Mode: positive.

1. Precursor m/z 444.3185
83.086 : 4 C6H11+
87.045 : 9 C4H7O2+
87.081 : 21 C5H11O+
89.060 : 66 C4H9O2+
103.076 : 100 C5H11O2+
104.079 : 9
107.071 : 10 C4H11O3+
111.045 : 3
117.091 : 10 C6H13O2+
123.092 : 14
129.093 : 3
131.107 : 31 C7H15O2+
133.086 : 18
147.101 : 35 C7H15O3+
148.107 : 3
149.071 : 32
155.070 : 6
173.081 : 5
175.052 : 4
175.133 : 14 C9H19O3+
177.112 : 5 C8H17O4+
193.061 : 11
193.097 : 16
211.075 : 3
219.076 : 25
229.085 : 2
251.106 : 7
255.133 : 7
271.028 : 3
281.113 : 11
323.114 : 7
327.160 : 4
427.297 : 3
429.176 : 11
429.279 : 3
444.316 : 16 C20H46NO9+ precursor
Result: Ion C20H46NO9+, likely [M+NH4]+ of C20H42O9; structure open. Class: Organooxygen compounds. (p = 0.99). Retention 217 s.
Possible structures for C20H42O9 [M+NH4]+ (probability): CCCOCCOCCOCCOCCOCCOCCOCCOCCOC, p=13%; COCCOCCOCCOCCOCCOCCOCCOCCOC(C)C, p=7%; not listed, p=80%

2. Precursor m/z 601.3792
85.065 : 24 C5H9O+
87.045 : 53 C4H7O2+
88.048 : 2
89.060 : 30 C4H9O2+
103.076 : 100 C5H11O2+
104.079 : 6
117.091 : 12 C6H13O2+
129.091 : 23 C7H13O2+
130.094 : 2
133.086 : 15
147.101 : 23 C7H15O3+
173.117 : 7 C9H17O3+
177.112 : 3
Result: Ion formula C28H57O13+; adduct and structure open. (p = 1.00). Retention 217 s.

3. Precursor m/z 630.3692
83.050 : 6 C5H7O+
87.045 : 6 C4H7O2+
89.060 : 39 C4H9O2+
101.060 : 4 C5H9O2+
109.065 : 4 C7H9O+
111.044 : 19 C6H7O2+
113.060 : 2
127.075 : 4 C7H11O2+
129.055 : 6 C6H9O3+
133.086 : 21
137.060 : 10 C8H9O2+
155.070 : 100
156.073 : 9
173.081 : 60
174.084 : 6
177.112 : 4 C8H17O4+
181.086 : 4 C10H13O3+
199.096 : 7 C10H15O4+
217.107 : 31 C10H17O5+
218.110 : 4
243.122 : 2
261.133 : 32 C12H21O6+
262.136 : 5
287.148 : 2
305.159 : 13 C14H25O7+
306.162 : 2
349.185 : 5 C16H29O8+
393.211 : 3
613.342 : 5 C28H53O14+ (loss of NH3)
614.345 : 2
630.369 : 8 C28H56NO14+ precursor
Result: Ion C28H56NO14+, likely [M+NH4]+ of C28H52O14; structure open. (p = 0.92). Retention 218 s.

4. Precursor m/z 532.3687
87.045 : 4 C4H7O2+
87.081 : 26 C5H11O+
89.060 : 71 C4H9O2+
90.063 : 4
103.076 : 100 C5H11O2+
104.079 : 6
117.091 : 11 C6H13O2+
131.107 : 42 C7H15O2+
132.110 : 4
133.086 : 14
147.101 : 36 C7H15O3+
148.105 : 3
161.117 : 2
175.133 : 15 C9H19O3+
177.112 : 5 C8H17O4+
532.368 : 17 C24H54NO11+ precursor
Result: Ion C24H54NO11+, likely [M+NH4]+ of C24H50O11; structure open. Class: Organooxygen compounds. (p = 1.00). Retention 219 s.
Possible structures for C24H50O11 [M+NH4]+ (probability): CCCOCCOCCOCCOCCOCCOCCOCCOCCOCCOCCOC, p=30%; COCCOCCOCCOCCOCCOCCOCCOCCOCCOCCOC(C)C, p=27%; not listed, p=43%

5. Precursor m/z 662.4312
85.065 : 26 C5H9O+
87.045 : 53 C4H7O2+
88.048 : 2
89.060 : 31 C4H9O2+
103.076 : 100 C5H11O2+
104.079 : 6
117.091 : 13 C6H13O2+
129.091 : 30 C7H13O2+
130.094 : 2
131.070 : 2
133.086 : 19
147.101 : 35 C7H15O3+
148.105 : 2
161.117 : 2
173.117 : 14 C9H17O3+
177.112 : 5 C8H17O4+
662.432 : 14 C30H64NO14+ precursor
Result: Ion C30H64NO14+, likely [M+NH4]+ of C30H60O14; structure open. Class: Organooxygen compounds. (p = 0.97). Retention 220 s.
Possible structures for C30H60O14 [M+NH4]+ (probability): C=CCOCCOCCOCCOCCOCCOCCOCCOCCOCCOCCOCCOCCOCCOC, p=30%; COCCOCCOCCOCCOCCOCCOCCOCCOCCOCCOCCOCCOC1CCCCO1, p=11%; COCCOCCOCCOCCOCCOCCOCCOCCOCCOCCOCCOCCC(=O)OC(C)(C)C, p=5%; C=COCCCOCCOCCOCCOCCOCCOCCOCCOCCOCCOCCOCCOCCOC, p=4%; not listed, p=50%

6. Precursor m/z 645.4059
85.065 : 24 C5H9O+
87.045 : 55 C4H7O2+
89.060 : 33 C4H9O2+
103.076 : 100 C5H11O2+
104.079 : 5
117.091 : 13 C6H13O2+
129.091 : 28 C7H13O2+
131.070 : 2
133.086 : 18
147.101 : 28 C7H15O3+
148.105 : 3
155.070 : 3
173.117 : 10 C9H17O3+
177.112 : 3
Result: Ion formula C30H61O14+; adduct and structure open. Class: Organooxygen compounds. (p = 1.00). Retention 220 s.

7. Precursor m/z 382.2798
87.045 : 7 C4H7O2+
89.060 : 14 C4H9O2+
103.076 : 100 C5H11O2+
104.080 : 6
123.093 : 2
131.108 : 2
133.087 : 4
147.101 : 27 C7H15O3+
149.072 : 2
382.280 : 36 C18H40NO7+ precursor
Result: Ion formula C18H40NO7+; adduct and structure open. Class: Organooxygen compounds. (p = 0.92). Retention 220 s.
Possible structures for C18H36O7 [M+NH4]+ (probability): C=CCCCOCCOCCOCCOCCOCCOCCOC, p=17%; not listed, p=83%

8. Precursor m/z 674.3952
81.070 : 2
83.050 : 7 C5H7O+
87.045 : 8 C4H7O2+
89.024 : 2
89.060 : 44 C4H9O2+
101.060 : 4 C5H9O2+
109.065 : 5 C7H9O+
111.044 : 21 C6H7O2+
113.060 : 2
127.075 : 4
129.055 : 6 C6H9O3+
131.070 : 2
133.086 : 22
137.060 : 9 C8H9O2+
155.070 : 100
156.074 : 9
173.081 : 56
174.084 : 6
177.112 : 5 C8H17O4+
181.086 : 4 C10H13O3+
199.096 : 8 C10H15O4+
217.107 : 28 C10H17O5+
218.110 : 3
261.133 : 29 C12H21O6+
262.136 : 4
305.159 : 12 C14H25O7+
306.162 : 2
349.185 : 5 C16H29O8+
393.211 : 3
657.368 : 3
674.395 : 8 C30H60NO15+ precursor
Result: Ion C30H60NO15+, likely [M+NH4]+ of C30H56O15; structure open. (p = 0.93). Retention 221 s.

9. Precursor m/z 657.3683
81.070 : 2
83.050 : 8 C5H7O+
85.065 : 2
87.045 : 9 C4H7O2+
89.060 : 47 C4H9O2+
90.063 : 2
101.060 : 4 C5H9O2+
109.065 : 5 C7H9O+
111.044 : 21 C6H7O2+
113.060 : 3
127.075 : 6 C7H11O2+
129.055 : 6 C6H9O3+
131.070 : 2
133.086 : 24
137.060 : 10 C8H9O2+
155.070 : 100
156.073 : 9
173.081 : 56
174.084 : 5
177.112 : 4
181.086 : 4 C10H13O3+
199.096 : 7 C10H15O4+
217.107 : 27 C10H17O5+
218.110 : 3
261.133 : 29 C12H21O6+
262.136 : 4
305.159 : 8 C14H25O7+
349.185 : 3
Result: Ion formula C30H57O15+; adduct and structure open. (p = 0.95). Retention 221 s.

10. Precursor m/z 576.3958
87.045 : 5 C4H7O2+
87.081 : 27 C5H11O+
89.060 : 69 C4H9O2+
90.063 : 4
103.076 : 100 C5H11O2+
104.079 : 6
107.071 : 2
117.091 : 12 C6H13O2+
123.092 : 3
131.107 : 39 C7H15O2+
132.110 : 3
133.086 : 14
147.101 : 32 C7H15O3+
148.105 : 3
149.071 : 7
161.117 : 2
175.133 : 15 C9H19O3+
177.112 : 5 C8H17O4+
576.395 : 15 C26H58NO12+ precursor
Result: Ion C26H58NO12+, likely [M+NH4]+ of C26H54O12; structure open. Class: Organooxygen compounds. (p = 1.00). Retention 223 s.
Possible structures for C26H54O12 [M+NH4]+ (probability): COCCOCCOCCOCCOCCOCCOCCOCCOCCOCCOCCOC(C)C, p=7%; CCCOCCOCCOCCOCCOCCOCCOCCOCCOCCOCCOCCOC, p=7%; not listed, p=86%

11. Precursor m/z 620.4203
87.045 : 6 C4H7O2+
87.081 : 26 C5H11O+
89.060 : 75 C4H9O2+
90.063 : 4
103.076 : 100 C5H11O2+
104.079 : 6
117.091 : 14 C6H13O2+
131.107 : 39 C7H15O2+
132.110 : 3
133.086 : 14
147.101 : 33 C7H15O3+
148.105 : 3
161.117 : 3
175.133 : 14 C9H19O3+
177.112 : 6 C8H17O4+
620.421 : 14 C28H62NO13+ precursor
Result: Ion C28H62NO13+, likely [M+NH4]+ of C28H58O13; structure open. Class: Organooxygen compounds. (p = 1.00). Retention 225 s.
Possible structures for C28H58O13 [M+NH4]+ (probability): CCCOCCOCCOCCOCCOCCOCCOCCOCCOCCOCCOCCOCCOC, p=30%; COCCOCCOCCOCCOCCOCCOCCOCCOCCOCCOCCOCCOC(C)C, p=30%; not listed, p=40%

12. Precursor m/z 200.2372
85.102 : 2 C6H13+
116.144 : 18 C7H18N+ (loss of C6H12)
117.147 : 1
200.237 : 100 C13H30N+ precursor
Result: Ion formula C13H30N+; adduct and structure open. Class: Organonitrogen compounds. May be an in-source fragment. (p = 1.00). Retention 226 s.

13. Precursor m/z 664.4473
87.045 : 6 C4H7O2+
87.081 : 25 C5H11O+
89.060 : 82 C4H9O2+
90.063 : 4
103.076 : 100 C5H11O2+
104.079 : 5
107.071 : 2
117.091 : 16 C6H13O2+
128.071 : 3
131.107 : 39 C7H15O2+
132.110 : 3
133.086 : 16
147.102 : 33 C7H15O3+
148.105 : 3
155.070 : 4
161.117 : 3
175.133 : 15 C9H19O3+
177.112 : 7 C8H17O4+
447.347 : 2
664.448 : 15 C30H66NO14+ precursor
Result: Ion C30H66NO14+, likely [M+NH4]+ of C30H62O14; structure open. (p = 0.99). Retention 229 s.

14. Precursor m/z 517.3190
87.045 : 9 C4H7O2+
89.060 : 71 C4H9O2+
90.064 : 3
103.076 : 100 C5H11O2+
104.079 : 8
117.091 : 5 C6H13O2+
123.092 : 3
133.086 : 39
134.089 : 3
147.101 : 29 C7H15O3+
148.105 : 3
149.071 : 2
155.070 : 2
177.112 : 9 C8H17O4+
187.097 : 3
219.076 : 3
447.347 : 2
Result: Ion formula C23H49O12+; adduct and structure open. Class: Organooxygen compounds. (p = 0.99). Retention 231 s.

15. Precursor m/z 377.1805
83.050 : 10 C5H7O+
83.086 : 2
86.060 : 2
87.044 : 2
89.060 : 6 C4H9O2+
97.065 : 3
99.081 : 2
101.060 : 4 C5H9O2+
103.076 : 9 C5H11O2+
111.044 : 43 C6H7O2+
112.047 : 3
115.076 : 19 C6H11O2+
127.075 : 2
129.055 : 18 C6H9O3+
133.086 : 3
143.070 : 18 C7H11O3+
147.101 : 2
155.070 : 62
156.074 : 7
161.081 : 22 C7H13O4+
173.081 : 58
174.084 : 6
187.096 : 100 C9H15O4+
188.100 : 11
199.096 : 2
217.107 : 55 C10H17O5+
218.110 : 7
249.133 : 6 C11H21O6+
359.170 : 3
Result: Ion C17H29O9+, likely [M+H]+ of C17H28O9; structure open. Class: Carboxylic acids and derivatives. (p = 0.93). Retention 231 s.

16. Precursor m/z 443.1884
87.045 : 1 C4H7O2+
89.060 : 6 C4H9O2+
103.076 : 27 C5H11O2+
104.079 : 1
117.091 : 1
123.092 : 3
133.086 : 4
147.101 : 8 C7H15O3+
148.105 : 1
149.071 : 1
177.112 : 1 C8H17O4+
443.188 : 100 C19H32NaO10+ precursor
Result: Ion C19H32NaO10+, likely [M+Na]+ of C19H32O10; structure open. Class: Carboxylic acids and derivatives. This ion alone may not settle the call. (p = 0.93). Retention 232 s.

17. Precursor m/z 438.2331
83.050 : 7 C5H7O+
97.065 : 2
99.081 : 2
101.060 : 3
111.044 : 37 C6H7O2+
112.048 : 2
115.076 : 12 C6H11O2+
127.076 : 3
129.055 : 7 C6H9O3+
143.070 : 17 C7H11O3+
153.049 : 3
155.070 : 82
156.074 : 9
161.081 : 10 C7H13O4+
173.081 : 33
174.084 : 3
187.096 : 100 C9H15O4+
188.100 : 12
199.096 : 3
217.107 : 51 C10H17O5+
218.110 : 6
230.080 : 12 C13H12NO3+
249.133 : 6 C11H21O6+
261.133 : 7 C12H21O6+
359.170 : 3
389.180 : 11 C18H29O9+ (loss of CH7NO)
390.184 : 3
403.196 : 29 C19H31O9+ (loss of H2O + NH3)
404.199 : 7
Result: Ion C19H36NO10+, likely [M+NH4]+ of C19H32O10; structure open. Class: Carboxylic acids and derivatives. (p = 0.99). Retention 232 s.

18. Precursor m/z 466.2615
87.045 : 5 C4H7O2+
89.060 : 31 C4H9O2+
103.076 : 100 C5H11O2+
104.079 : 6
111.044 : 6 C6H7O2+
117.091 : 4
129.055 : 2
133.086 : 23
147.101 : 31 C7H15O3+
148.107 : 3
155.070 : 17
161.081 : 2
173.081 : 9
177.112 : 6 C8H17O4+
187.096 : 18 C9H15O4+
217.107 : 14
261.133 : 2
385.244 : 2
389.180 : 4
403.196 : 8
429.270 : 2
Result: Ion formula C19H41NNaO10+; adduct and structure open. This ion alone may not settle the call. (p = 0.90). Retention 232 s.

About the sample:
Sample origin: Homo sapiens
MS platform: Q Exactive
Preparation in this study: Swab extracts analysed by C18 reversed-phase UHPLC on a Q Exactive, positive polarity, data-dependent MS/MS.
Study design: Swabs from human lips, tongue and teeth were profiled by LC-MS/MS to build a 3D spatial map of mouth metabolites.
Method: C18 RP-UHPLC, Q Exactive, positive mode
Material: mouth swab
Project: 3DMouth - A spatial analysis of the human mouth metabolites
